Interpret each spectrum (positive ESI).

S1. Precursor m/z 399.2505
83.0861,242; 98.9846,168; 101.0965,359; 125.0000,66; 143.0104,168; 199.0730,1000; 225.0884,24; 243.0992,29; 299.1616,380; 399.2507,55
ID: [M+H]+ of Tri(butoxyethyl)phosphate (C18H39O7P); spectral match. CCCCOCCOP(=O)(OCCOCCCC)OCCOCCCC. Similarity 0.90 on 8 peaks. Observed at 626 s.
Peak assignments: 83.0861: C6H11+ | 98.9846: H4O4P+ | 101.0965: C6H13O+ | 125.0000: C2H6O4P+ | 143.0104: C2H8O5P+ | 199.0730: C6H16O5P+ | 225.0884: C8H18O5P+ | 243.0992: C8H20O6P+ | 299.1616: C12H28O6P+ | 399.2507: precursor

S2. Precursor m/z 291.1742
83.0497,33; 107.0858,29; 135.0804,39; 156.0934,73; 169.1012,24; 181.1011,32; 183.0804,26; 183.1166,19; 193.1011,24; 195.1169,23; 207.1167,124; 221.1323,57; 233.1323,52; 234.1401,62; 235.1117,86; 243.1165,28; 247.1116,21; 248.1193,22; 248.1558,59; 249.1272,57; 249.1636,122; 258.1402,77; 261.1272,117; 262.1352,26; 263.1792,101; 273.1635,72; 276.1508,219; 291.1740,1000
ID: Composition C21H23O+; not identified further. Confidence 0.99. Observed at 626 s.
Peak assignments: 83.0497: C5H7O+ | 107.0858: C8H11+ | 156.0934: C12H12+• | 169.1012: C13H13+ | 181.1011: C14H13+ | 183.0804: C13H11O+ | 183.1166: C14H15+ | 193.1011: C15H13+ | 195.1169: C15H15+ | 207.1167: C16H15+ | 221.1323: C17H17+ | 233.1323: C18H17+ | 234.1401: C18H18+• | 235.1117: C17H15O+ | 243.1165: C19H15+ | 247.1116: C18H15O+ | 248.1558: C19H20+• | 249.1272: C18H17O+ | 249.1636: C19H21+ | 258.1402: C20H18+• | 261.1272: C19H17O+ | 262.1352: C19H18O+• | 263.1792: C20H23+ | 273.1635: C21H21+ | 276.1508: C20H20O+• | 291.1740: precursor

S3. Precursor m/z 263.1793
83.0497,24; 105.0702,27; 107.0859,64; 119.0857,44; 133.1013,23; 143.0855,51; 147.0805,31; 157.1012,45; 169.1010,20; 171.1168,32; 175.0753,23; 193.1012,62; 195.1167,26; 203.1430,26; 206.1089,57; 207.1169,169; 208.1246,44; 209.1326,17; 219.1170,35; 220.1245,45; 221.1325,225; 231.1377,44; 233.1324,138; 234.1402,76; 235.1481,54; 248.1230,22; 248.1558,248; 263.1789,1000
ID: Composition C20H23+; not identified further. Confidence 1.00. Observed at 627 s.
Peak assignments: 105.0702: C8H9+ | 107.0859: C8H11+ | 119.0857: C9H11+ | 143.0855: C11H11+ | 157.1012: C12H13+ | 169.1010: C13H13+ | 171.1168: C13H15+ | 193.1012: C15H13+ | 195.1167: C15H15+ | 206.1089: C16H14+• | 207.1169: C16H15+ | 208.1246: C16H16+• | 209.1326: C16H17+ | 219.1170: C17H15+ | 220.1245: C17H16+• | 221.1325: C17H17+ | 233.1324: C18H17+ | 234.1402: C18H18+• | 235.1481: C18H19+ | 248.1558: C19H20+• | 263.1789: precursor

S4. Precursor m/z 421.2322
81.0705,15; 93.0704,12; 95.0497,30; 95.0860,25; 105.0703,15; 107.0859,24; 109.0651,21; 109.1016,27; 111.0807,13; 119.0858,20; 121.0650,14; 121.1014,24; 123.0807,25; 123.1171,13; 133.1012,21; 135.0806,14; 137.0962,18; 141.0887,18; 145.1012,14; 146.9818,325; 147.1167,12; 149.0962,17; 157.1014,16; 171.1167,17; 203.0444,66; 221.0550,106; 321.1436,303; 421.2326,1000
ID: Likely formula C18H39O7P ([M+Na]+, ion C18H39NaO7P+). Class: Organic phosphoric acids and derivatives. Confidence 0.94. Observed at 628 s.
Peak assignments: 81.0705: C6H9+ | 95.0497: C6H7O+ | 95.0860: C7H11+ | 105.0703: C8H9+ | 107.0859: C8H11+ | 109.0651: C7H9O+ | 109.1016: C8H13+ | 119.0858: C9H11+ | 121.0650: C8H9O+ | 123.1171: C9H15+ | 137.0962: C9H13O+ | 141.0887: C6H14NaO2+ | 146.9818: C2H5NaO4P+ | 157.1014: C12H13+ | 171.1167: C13H15+ | 203.0444: C6H13NaO4P+ | 221.0550: C6H15NaO5P+ | 321.1436: C12H27NaO6P+ | 421.2326: precursor
Candidates for C18H39O7P [M+Na]+, with the chance of each: 0.16 Tri(butoxyethyl)phosphate, CCCCOCCOP(=O)(OCCOCCCC)OCCOCCCC | 0.84 other

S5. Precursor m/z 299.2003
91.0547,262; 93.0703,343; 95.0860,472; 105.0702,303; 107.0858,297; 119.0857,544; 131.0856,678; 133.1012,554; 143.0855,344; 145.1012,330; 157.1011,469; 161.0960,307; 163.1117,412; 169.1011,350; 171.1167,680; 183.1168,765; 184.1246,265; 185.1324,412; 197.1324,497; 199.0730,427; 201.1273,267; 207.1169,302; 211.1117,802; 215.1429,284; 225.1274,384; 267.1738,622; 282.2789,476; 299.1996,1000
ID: Composition C20H27O2+; not identified further. Confidence 1.00. Observed at 628 s.
Peak assignments: 91.0547: C7H7+ | 93.0703: C7H9+ | 95.0860: C7H11+ | 105.0702: C8H9+ | 107.0858: C8H11+ | 119.0857: C9H11+ | 131.0856: C10H11+ | 143.0855: C11H11+ | 157.1011: C12H13+ | 161.0960: C11H13O+ | 163.1117: C11H15O+ | 169.1011: C13H13+ | 171.1167: C13H15+ | 183.1168: C14H15+ | 184.1246: C14H16+• | 185.1324: C14H17+ | 197.1324: C15H17+ | 201.1273: C14H17O+ | 211.1117: C15H15O+ | 215.1429: C15H19O+ | 225.1274: C16H17O+ | 267.1738: C19H23O+ | 299.1996: precursor

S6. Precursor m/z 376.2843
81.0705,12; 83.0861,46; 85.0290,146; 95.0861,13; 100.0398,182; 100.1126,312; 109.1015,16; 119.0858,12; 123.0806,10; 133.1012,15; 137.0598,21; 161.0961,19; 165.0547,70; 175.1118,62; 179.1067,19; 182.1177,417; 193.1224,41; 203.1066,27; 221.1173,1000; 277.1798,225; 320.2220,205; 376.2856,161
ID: Composition C23H38NO3+; not identified further. Confidence 0.97. Observed at 628 s.
Peak assignments: 83.0861: C6H11+ | 85.0290: C4H5O2+ | 100.0398: C4H6NO2+ | 100.1126: C6H14N+ | 165.0547: C9H9O3+ | 175.1118: C12H15O+ | 182.1177: C10H16NO2+ | 193.1224: C12H17O2+ | 221.1173: C13H17O3+ | 277.1798: C17H25O3+ | 320.2220: C19H30NO3+ | 376.2856: precursor

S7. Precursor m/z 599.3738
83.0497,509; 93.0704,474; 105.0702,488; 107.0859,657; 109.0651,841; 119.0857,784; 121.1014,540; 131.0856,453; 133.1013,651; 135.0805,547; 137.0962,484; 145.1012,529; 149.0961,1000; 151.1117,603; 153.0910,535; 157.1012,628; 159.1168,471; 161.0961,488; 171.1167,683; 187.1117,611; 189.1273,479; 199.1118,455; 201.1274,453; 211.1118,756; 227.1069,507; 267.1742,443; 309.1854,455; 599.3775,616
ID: Unknown. Observed at 629 s.

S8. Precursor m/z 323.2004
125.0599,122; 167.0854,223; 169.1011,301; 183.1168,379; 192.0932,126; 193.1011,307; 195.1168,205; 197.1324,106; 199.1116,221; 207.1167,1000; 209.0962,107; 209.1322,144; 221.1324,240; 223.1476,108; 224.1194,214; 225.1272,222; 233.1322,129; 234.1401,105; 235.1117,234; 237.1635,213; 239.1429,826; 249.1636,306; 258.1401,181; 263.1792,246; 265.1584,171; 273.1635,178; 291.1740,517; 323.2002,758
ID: Composition C22H27O2+; not identified further. Confidence 0.99. Observed at 630 s.
Peak assignments: 125.0599: C7H9O2+ | 167.0854: C13H11+ | 169.1011: C13H13+ | 183.1168: C14H15+ | 192.0932: C15H12+• | 193.1011: C15H13+ | 195.1168: C15H15+ | 197.1324: C15H17+ | 199.1116: C14H15O+ | 207.1167: C16H15+ | 209.0962: C15H13O+ | 209.1322: C16H17+ | 221.1324: C17H17+ | 223.1476: C17H19+ | 224.1194: C16H16O+• | 225.1272: C16H17O+ | 233.1322: C18H17+ | 234.1401: C18H18+• | 235.1117: C17H15O+ | 237.1635: C18H21+ | 239.1429: C17H19O+ | 249.1636: C19H21+ | 258.1401: C20H18+• | 263.1792: C20H23+ | 265.1584: C19H21O+ | 273.1635: C21H21+ | 291.1740: C21H23O+ | 323.2002: precursor

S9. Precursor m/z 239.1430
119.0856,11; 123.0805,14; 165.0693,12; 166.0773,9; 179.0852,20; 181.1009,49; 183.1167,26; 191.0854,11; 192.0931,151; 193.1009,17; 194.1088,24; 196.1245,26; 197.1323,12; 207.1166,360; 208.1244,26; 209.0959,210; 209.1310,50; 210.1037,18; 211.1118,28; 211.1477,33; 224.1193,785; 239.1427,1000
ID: Composition C17H19O+; not identified further. Confidence 0.99. Observed at 630 s.
Peak assignments: 181.1009: C14H13+ | 192.0931: C15H12+• | 207.1166: C16H15+ | 209.0959: C15H13O+ | 211.1477: C16H19+ | 224.1193: C16H16O+• | 239.1427: precursor

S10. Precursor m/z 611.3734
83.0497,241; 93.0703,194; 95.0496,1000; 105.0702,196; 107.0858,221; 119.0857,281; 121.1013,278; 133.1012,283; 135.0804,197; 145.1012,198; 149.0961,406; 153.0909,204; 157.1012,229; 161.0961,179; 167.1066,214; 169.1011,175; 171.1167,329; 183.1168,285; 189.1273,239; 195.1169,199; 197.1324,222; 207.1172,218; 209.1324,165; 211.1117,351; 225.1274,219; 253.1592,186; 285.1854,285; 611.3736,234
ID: Composition C40H51O5+; not identified further. Another ion of the same compound would help confirm this. Confidence 0.94. Observed at 632 s.
Peak assignments: 83.0497: C5H7O+ | 93.0703: C7H9+ | 95.0496: C6H7O+ | 105.0702: C8H9+ | 107.0858: C8H11+ | 119.0857: C9H11+ | 153.0909: C9H13O2+ | 157.1012: C12H13+ | 161.0961: C11H13O+ | 167.1066: C10H15O2+ | 169.1011: C13H13+ | 171.1167: C13H15+ | 183.1168: C14H15+ | 189.1273: C13H17O+ | 195.1169: C15H15+ | 197.1324: C15H17+ | 207.1172: C16H15+ | 209.1324: C16H17+ | 211.1117: C15H15O+ | 225.1274: C16H17O+ | 253.1592: C18H21O+ | 285.1854: C19H25O2+ | 611.3736: precursor

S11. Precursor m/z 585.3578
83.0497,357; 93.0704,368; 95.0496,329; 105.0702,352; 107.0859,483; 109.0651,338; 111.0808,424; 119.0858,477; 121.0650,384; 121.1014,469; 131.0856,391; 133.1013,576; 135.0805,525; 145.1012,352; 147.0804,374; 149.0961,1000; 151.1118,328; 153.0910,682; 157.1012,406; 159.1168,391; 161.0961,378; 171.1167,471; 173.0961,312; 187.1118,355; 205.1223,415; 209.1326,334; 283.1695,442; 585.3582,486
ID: Formula only (level 4): C38H48O5, [M+H]+. Observed at 632 s.
Peak assignments: 83.0497: C5H7O+ | 93.0704: C7H9+ | 95.0496: C6H7O+ | 105.0702: C8H9+ | 107.0859: C8H11+ | 109.0651: C7H9O+ | 111.0808: C7H11O+ | 119.0858: C9H11+ | 121.0650: C8H9O+ | 131.0856: C10H11+ | 147.0804: C10H11O+ | 151.1118: C10H15O+ | 153.0910: C9H13O2+ | 157.1012: C12H13+ | 159.1168: C12H15+ | 161.0961: C11H13O+ | 171.1167: C13H15+ | 173.0961: C12H13O+ | 187.1118: C13H15O+ | 205.1223: C13H17O2+ | 209.1326: C16H17+ | 283.1695: C19H23O2+ | 585.3582: precursor

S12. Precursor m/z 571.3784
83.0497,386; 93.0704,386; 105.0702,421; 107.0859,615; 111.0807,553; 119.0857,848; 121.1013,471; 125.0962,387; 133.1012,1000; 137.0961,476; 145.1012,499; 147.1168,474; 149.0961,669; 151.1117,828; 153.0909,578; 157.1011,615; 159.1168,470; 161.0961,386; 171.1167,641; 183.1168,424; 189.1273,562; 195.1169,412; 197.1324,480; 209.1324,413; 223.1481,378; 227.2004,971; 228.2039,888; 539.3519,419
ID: Composition C38H51O4+; not identified further. Class: Prenol lipids. Confidence 0.97. Observed at 634 s.
Peak assignments: 83.0497: C5H7O+ | 93.0704: C7H9+ | 105.0702: C8H9+ | 107.0859: C8H11+ | 111.0807: C7H11O+ | 119.0857: C9H11+ | 125.0962: C8H13O+ | 137.0961: C9H13O+ | 147.1168: C11H15+ | 151.1117: C10H15O+ | 153.0909: C9H13O2+ | 157.1011: C12H13+ | 159.1168: C12H15+ | 161.0961: C11H13O+ | 171.1167: C13H15+ | 183.1168: C14H15+ | 189.1273: C13H17O+ | 195.1169: C15H15+ | 197.1324: C15H17+ | 209.1324: C16H17+ | 223.1481: C17H19+ | 227.2004: C14H27O2+ | 539.3519: C37H47O3+

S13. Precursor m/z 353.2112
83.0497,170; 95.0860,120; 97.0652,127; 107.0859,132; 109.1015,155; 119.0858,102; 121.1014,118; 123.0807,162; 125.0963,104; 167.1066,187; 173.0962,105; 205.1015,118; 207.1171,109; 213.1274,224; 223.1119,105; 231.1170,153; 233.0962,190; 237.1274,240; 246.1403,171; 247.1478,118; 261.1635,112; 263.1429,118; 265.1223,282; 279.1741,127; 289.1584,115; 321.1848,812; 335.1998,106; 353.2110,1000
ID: Composition C23H29O3+; not identified further. Confidence 0.99. Observed at 635 s.
Peak assignments: 83.0497: C5H7O+ | 95.0860: C7H11+ | 97.0652: C6H9O+ | 107.0859: C8H11+ | 109.1015: C8H13+ | 119.0858: C9H11+ | 125.0963: C8H13O+ | 167.1066: C10H15O2+ | 173.0962: C12H13O+ | 205.1015: C16H13+ | 207.1171: C16H15+ | 213.1274: C15H17O+ | 223.1119: C16H15O+ | 237.1274: C17H17O+ | 246.1403: C19H18+• | 247.1478: C19H19+ | 261.1635: C20H21+ | 263.1429: C19H19O+ | 265.1223: C18H17O2+ | 279.1741: C20H23O+ | 289.1584: C21H21O+ | 321.1848: C22H25O2+ | 353.2110: precursor

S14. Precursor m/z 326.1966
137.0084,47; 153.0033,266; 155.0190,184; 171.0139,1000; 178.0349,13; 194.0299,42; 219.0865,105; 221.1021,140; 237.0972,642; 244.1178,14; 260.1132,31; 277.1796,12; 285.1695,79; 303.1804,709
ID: No annotation. Observed at 636 s.

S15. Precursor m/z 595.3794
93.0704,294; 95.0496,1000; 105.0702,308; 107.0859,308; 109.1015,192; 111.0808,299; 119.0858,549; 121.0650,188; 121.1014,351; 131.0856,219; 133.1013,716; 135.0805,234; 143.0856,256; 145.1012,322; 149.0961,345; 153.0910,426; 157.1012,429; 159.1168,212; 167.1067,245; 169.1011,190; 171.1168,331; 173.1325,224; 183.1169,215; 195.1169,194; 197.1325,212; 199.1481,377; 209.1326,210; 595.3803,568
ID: Tentative composition C40H51O4+. Confidence 0.88. Observed at 640 s.
Peak assignments: 93.0704: C7H9+ | 95.0496: C6H7O+ | 105.0702: C8H9+ | 107.0859: C8H11+ | 109.1015: C8H13+ | 111.0808: C7H11O+ | 119.0858: C9H11+ | 121.0650: C8H9O+ | 131.0856: C10H11+ | 143.0856: C11H11+ | 153.0910: C9H13O2+ | 157.1012: C12H13+ | 159.1168: C12H15+ | 167.1067: C10H15O2+ | 169.1011: C13H13+ | 171.1168: C13H15+ | 173.1325: C13H17+ | 183.1169: C14H15+ | 195.1169: C15H15+ | 197.1325: C15H17+ | 199.1481: C15H19+ | 209.1326: C16H17+ | 595.3803: precursor

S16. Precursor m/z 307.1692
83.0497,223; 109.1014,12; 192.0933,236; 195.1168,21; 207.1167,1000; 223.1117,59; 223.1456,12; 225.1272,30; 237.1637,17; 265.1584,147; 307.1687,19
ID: The ion is best explained as C21H23O2+. Observed at 642 s.
Peak assignments: 83.0497: C5H7O+ | 192.0933: C15H12+• | 207.1167: C16H15+ | 223.1117: C16H15O+ | 265.1584: C19H21O+ | 307.1687: precursor

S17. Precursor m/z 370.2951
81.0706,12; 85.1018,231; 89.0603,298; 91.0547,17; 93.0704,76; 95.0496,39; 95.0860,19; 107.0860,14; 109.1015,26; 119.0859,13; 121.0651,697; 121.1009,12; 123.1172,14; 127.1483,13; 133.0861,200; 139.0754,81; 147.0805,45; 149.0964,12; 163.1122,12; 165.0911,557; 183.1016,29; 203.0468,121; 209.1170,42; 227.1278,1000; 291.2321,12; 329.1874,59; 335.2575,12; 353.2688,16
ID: Likely formula C21H36O4 ([M+NH4]+, ion C21H40NO4+). Class: Phenol ethers. Confidence 0.99. Observed at 646 s.
Peak assignments: 85.1018: C6H13+ | 93.0704: C7H9+ | 121.0651: C8H9O+ | 139.0754: C8H11O2+ | 147.0805: C10H11O+ | 165.0911: C10H13O2+ | 227.1278: C12H19O4+
Candidates for C21H36O4 [M+NH4]+, with the chance of each: 0.29 CCCCCCC(C)(C)c1ccc(OCCOCCOCCO)cc1 | 0.71 other

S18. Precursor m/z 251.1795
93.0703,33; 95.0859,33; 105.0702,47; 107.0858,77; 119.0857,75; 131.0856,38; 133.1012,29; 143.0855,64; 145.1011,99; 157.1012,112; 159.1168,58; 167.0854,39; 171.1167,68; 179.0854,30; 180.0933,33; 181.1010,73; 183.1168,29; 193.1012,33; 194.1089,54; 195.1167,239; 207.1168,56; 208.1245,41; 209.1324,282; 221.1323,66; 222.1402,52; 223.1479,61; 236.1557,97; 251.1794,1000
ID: Composition C19H23+; not identified further. Confidence 0.94. Observed at 648 s.
Peak assignments: 93.0703: C7H9+ | 95.0859: C7H11+ | 105.0702: C8H9+ | 107.0858: C8H11+ | 119.0857: C9H11+ | 131.0856: C10H11+ | 143.0855: C11H11+ | 157.1012: C12H13+ | 159.1168: C12H15+ | 167.0854: C13H11+ | 171.1167: C13H15+ | 179.0854: C14H11+ | 180.0933: C14H12+• | 181.1010: C14H13+ | 183.1168: C14H15+ | 193.1012: C15H13+ | 194.1089: C15H14+• | 195.1167: C15H15+ | 207.1168: C16H15+ | 208.1245: C16H16+• | 209.1324: C16H17+ | 221.1323: C17H17+ | 222.1402: C17H18+• | 223.1479: C17H19+ | 236.1557: C18H20+• | 251.1794: precursor

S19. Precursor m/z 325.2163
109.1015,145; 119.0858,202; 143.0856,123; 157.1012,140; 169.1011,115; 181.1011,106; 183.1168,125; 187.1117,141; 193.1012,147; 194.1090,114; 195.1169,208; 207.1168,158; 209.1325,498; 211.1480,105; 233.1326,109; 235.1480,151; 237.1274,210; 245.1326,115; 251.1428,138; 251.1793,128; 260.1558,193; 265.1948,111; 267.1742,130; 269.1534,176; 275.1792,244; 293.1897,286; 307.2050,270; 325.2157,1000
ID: Composition C22H29O2+; not identified further. Confidence 1.00. Observed at 648 s.
Peak assignments: 109.1015: C8H13+ | 119.0858: C9H11+ | 143.0856: C11H11+ | 157.1012: C12H13+ | 169.1011: C13H13+ | 181.1011: C14H13+ | 183.1168: C14H15+ | 187.1117: C13H15O+ | 193.1012: C15H13+ | 194.1090: C15H14+• | 195.1169: C15H15+ | 207.1168: C16H15+ | 209.1325: C16H17+ | 211.1480: C16H19+ | 235.1480: C18H19+ | 237.1274: C17H17O+ | 245.1326: C19H17+ | 251.1428: C18H19O+ | 251.1793: C19H23+ | 260.1558: C20H20+• | 265.1948: C20H25+ | 267.1742: C19H23O+ | 269.1534: C18H21O2+ | 275.1792: C21H23+ | 293.1897: C21H25O+ | 307.2050: C22H27O+ | 325.2157: precursor

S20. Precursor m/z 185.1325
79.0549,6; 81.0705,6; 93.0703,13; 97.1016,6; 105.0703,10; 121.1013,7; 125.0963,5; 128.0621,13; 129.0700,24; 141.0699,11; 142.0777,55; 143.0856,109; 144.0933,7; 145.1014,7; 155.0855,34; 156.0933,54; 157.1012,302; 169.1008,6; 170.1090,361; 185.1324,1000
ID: Composition C14H17+; not identified further. Confidence 1.00. Observed at 649 s.
Peak assignments: 129.0700: C10H9+ | 142.0777: C11H10+• | 143.0856: C11H11+ | 155.0855: C12H11+ | 156.0933: C12H12+• | 157.1012: C12H13+ | 170.1090: C13H14+• | 185.1324: precursor

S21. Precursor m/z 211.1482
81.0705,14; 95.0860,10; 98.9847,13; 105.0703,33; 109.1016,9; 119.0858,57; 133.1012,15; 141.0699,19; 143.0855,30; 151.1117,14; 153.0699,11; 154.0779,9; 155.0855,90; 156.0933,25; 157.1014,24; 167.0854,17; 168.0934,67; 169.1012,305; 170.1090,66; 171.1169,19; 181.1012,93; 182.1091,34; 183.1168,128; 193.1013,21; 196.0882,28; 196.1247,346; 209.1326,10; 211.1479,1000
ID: Composition C16H19+; not identified further. Confidence 0.99. Observed at 650 s.
Peak assignments: 81.0705: C6H9+ | 105.0703: C8H9+ | 119.0858: C9H11+ | 141.0699: C11H9+ | 143.0855: C11H11+ | 155.0855: C12H11+ | 157.1014: C12H13+ | 167.0854: C13H11+ | 168.0934: C13H12+• | 169.1012: C13H13+ | 170.1090: C13H14+• | 171.1169: C13H15+ | 181.1012: C14H13+ | 183.1168: C14H15+ | 196.1247: C15H16+• | 211.1479: precursor

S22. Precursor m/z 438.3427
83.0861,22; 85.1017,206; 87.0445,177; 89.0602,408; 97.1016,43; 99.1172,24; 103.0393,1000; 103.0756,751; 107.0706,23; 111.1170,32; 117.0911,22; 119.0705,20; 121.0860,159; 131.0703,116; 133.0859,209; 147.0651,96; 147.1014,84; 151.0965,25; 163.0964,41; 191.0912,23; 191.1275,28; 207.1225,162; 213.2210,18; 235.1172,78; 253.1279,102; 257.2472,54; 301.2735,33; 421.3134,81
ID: Likely formula C22H44O7 ([M+NH4]+, ion C22H48NO7+). Confidence 0.99. Observed at 650 s.
Peak assignments: 85.1017: C6H13+ | 87.0445: C4H7O2+ | 89.0602: C4H9O2+ | 97.1016: C7H13+ | 103.0393: C4H7O3+ | 103.0756: C5H11O2+ | 131.0703: C6H11O3+ | 147.0651: C6H11O4+ | 147.1014: C7H15O3+ | 163.0964: C7H15O4+ | 207.1225: C9H19O5+ | 235.1172: C10H19O6+ | 253.1279: C10H21O7+ | 257.2472: C16H33O2+
Candidates for C22H44O7 [M+NH4]+, with the chance of each: 0.49 3,6,9,12,15-Pentaoxaheptacosanoicacid, CCCCCCCCCCCCOCCOCCOCCOCCOCC(=O)O | 0.51 other

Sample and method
Study organism: Bacillariophyta
Mass spectrometer: Q Exactive
Preparation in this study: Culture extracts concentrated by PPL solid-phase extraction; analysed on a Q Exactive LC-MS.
Extract: PPL solid-phase extraction
Data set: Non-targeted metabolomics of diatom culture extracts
